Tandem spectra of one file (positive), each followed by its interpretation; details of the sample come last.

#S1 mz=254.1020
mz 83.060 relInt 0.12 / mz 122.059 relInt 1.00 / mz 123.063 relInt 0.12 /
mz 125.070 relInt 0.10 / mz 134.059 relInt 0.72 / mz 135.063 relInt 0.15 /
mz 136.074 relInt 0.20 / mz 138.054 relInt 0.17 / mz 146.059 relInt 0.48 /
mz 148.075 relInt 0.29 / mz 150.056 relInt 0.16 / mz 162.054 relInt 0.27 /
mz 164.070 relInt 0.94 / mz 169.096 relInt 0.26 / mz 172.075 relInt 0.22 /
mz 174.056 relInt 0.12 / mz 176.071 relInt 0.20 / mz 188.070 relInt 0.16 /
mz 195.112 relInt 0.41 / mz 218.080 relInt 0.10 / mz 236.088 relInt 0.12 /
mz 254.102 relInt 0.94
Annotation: Main product ions: 164.070 C9H10NO2+, 146.059 C9H8NO+, 134.059 C8H8NO+, 122.059 C7H8NO+. The ion is C12H16NO5+. Elutes at 0.5 min.
Ranked candidates: O=C(CNc1ccc(O)cc1)C(O)C(O)C(O)CO as [M+H-H2O]+ (in silico): 5%; O=Cc1ccc2n1CC1(CC(O)C(CO)O1)OC2 as [M+H]+: 5%; something else: 90%

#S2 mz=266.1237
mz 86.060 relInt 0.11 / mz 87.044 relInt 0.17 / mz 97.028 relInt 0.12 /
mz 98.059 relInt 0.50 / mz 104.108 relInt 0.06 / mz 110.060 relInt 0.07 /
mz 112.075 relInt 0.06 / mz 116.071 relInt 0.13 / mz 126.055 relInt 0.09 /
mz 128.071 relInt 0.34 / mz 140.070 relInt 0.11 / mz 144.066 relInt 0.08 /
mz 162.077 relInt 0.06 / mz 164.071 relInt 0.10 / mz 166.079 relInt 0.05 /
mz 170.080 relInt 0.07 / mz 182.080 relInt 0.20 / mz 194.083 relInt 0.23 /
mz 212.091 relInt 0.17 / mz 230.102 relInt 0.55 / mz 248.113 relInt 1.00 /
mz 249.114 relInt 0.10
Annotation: Fragment formulas: 248.113 C10H18NO6+, 230.102 C10H16NO5+, 128.071 C6H10NO2+, 98.059 C5H8NO+. Ion C10H20NO7+, likely [M+H]+ of C10H19NO7; structure open. Class: Carboxylic acids and derivatives. Elutes at 0.3 min.
Ranked candidates for C10H19NO7 [M+H]+: 1-[(3-carboxypropyl)amino]-1-deoxy-fructofuranose, O=C(O)CCCNCC1(O)OC(CO)C(O)C1O: 30%; O=C(O)CCCNCC1(O)OCC(O)C(O)C1O: 9%; O=C(O)CCCNC1C(O)OC(CO)C(O)C1O: 6%; O=C(O)CCCNCC(=O)C(O)C(O)C(O)CO: 4%; O=C(O)CCCNCC1OC(O)(CO)C(O)C1O: 3%; something else: 48%

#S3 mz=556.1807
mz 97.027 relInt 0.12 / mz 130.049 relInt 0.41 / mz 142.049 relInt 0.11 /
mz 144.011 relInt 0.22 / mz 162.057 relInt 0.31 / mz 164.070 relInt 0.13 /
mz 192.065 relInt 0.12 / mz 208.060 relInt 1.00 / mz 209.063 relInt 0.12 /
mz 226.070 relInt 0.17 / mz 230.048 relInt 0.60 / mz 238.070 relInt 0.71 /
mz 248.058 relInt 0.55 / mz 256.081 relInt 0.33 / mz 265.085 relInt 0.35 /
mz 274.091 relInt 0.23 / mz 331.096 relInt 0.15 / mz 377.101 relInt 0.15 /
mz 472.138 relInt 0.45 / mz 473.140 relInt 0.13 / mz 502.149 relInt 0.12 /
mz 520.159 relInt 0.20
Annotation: Fragment formulas: 248.058 C9H14NO5S+, 238.070 C11H12NO5+, 208.060 C10H10NO4+. Ion C20H34N3O13S+, likely [M+H]+ of C20H33N3O13S; structure open. Class: Carboxylic acids and derivatives. Elutes at 0.6 min.

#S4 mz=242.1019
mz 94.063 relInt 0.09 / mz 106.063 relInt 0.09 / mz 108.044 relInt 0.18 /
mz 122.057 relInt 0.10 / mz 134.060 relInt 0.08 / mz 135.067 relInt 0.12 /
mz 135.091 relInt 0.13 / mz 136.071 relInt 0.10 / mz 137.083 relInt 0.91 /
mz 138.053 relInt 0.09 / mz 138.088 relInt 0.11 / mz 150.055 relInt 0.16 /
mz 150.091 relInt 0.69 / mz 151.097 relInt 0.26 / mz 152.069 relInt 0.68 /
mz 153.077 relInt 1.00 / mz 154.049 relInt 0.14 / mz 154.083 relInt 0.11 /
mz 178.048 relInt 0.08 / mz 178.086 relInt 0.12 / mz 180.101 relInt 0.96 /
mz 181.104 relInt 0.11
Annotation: Peaks explained: 180.101 C10H14NO2+, 152.069 C8H10NO2+, 150.091 C9H12NO+. Ion C11H16NO5+, likely [M+H]+ of C11H15NO5; structure open. Elutes at 0.5 min.

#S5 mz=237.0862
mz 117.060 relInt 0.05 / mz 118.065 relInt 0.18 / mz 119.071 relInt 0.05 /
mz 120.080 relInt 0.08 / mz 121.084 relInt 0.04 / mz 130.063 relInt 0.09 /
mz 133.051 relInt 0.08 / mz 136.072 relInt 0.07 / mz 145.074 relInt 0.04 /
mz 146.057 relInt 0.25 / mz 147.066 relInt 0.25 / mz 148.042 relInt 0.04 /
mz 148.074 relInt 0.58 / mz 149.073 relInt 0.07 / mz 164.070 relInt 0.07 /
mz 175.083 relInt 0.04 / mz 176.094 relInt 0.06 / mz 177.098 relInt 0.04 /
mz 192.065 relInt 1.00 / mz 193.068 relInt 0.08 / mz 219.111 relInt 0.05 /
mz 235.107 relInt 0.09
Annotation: Fragment formulas: 192.065 C10H10NO3+, 148.074 C9H10NO+. Ion C11H13N2O4+, likely [M+H]+ of C11H12N2O4; structure open. Elutes at 0.5 min.

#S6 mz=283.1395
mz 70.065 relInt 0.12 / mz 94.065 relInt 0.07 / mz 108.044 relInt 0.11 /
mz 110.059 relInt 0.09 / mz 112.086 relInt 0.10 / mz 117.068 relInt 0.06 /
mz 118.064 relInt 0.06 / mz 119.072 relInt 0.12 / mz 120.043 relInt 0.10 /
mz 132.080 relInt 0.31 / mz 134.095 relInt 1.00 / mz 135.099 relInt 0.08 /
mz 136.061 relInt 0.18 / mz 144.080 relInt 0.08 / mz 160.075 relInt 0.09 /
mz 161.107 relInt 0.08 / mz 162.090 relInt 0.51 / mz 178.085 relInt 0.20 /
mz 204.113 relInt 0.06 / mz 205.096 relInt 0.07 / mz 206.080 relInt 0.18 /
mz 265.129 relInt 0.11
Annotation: Main product ions: 162.090 C10H12NO+, 134.095 C9H12N+, 132.080 C9H10N+. Ion C12H19N4O4+, likely [M+H]+ of C12H18N4O4; structure open. Class: Carboxylic acids and derivatives. Elutes at 0.5 min.

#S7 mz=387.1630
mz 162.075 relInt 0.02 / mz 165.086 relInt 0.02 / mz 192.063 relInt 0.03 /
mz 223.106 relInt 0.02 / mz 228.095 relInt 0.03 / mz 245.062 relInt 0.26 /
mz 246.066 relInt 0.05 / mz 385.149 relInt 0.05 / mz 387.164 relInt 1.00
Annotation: Ion C16H28NaO9+, likely [M+Na]+ of C16H28O9; structure open. Elutes at 0.7 min.

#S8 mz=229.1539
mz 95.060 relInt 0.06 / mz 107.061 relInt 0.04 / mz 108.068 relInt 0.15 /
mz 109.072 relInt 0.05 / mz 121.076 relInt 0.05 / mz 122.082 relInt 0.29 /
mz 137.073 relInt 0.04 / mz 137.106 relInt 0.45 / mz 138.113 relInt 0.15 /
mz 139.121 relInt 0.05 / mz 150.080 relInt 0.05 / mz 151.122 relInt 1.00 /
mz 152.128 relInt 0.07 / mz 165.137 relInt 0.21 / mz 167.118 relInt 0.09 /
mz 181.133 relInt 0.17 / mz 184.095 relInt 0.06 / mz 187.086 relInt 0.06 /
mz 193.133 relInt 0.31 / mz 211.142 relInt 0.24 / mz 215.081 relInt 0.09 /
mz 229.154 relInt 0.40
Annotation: Main product ions: 151.122 C9H15N2+, 137.106 C8H13N2+. Ion C11H21N2O3+, likely [M+H]+ of C11H20N2O3; structure open. Elutes at 0.5 min.

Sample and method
Source given for the study: food metagenome
Instrument: maXis
Sample: material: food and beverage; method: C18 RP-UHPLC, Bruker maXis Impact Q-TOF, positive mode LC-MS/MS; extract: ethanol
Dataset: Global Foodomics dataset 3500
Tags: food
Repository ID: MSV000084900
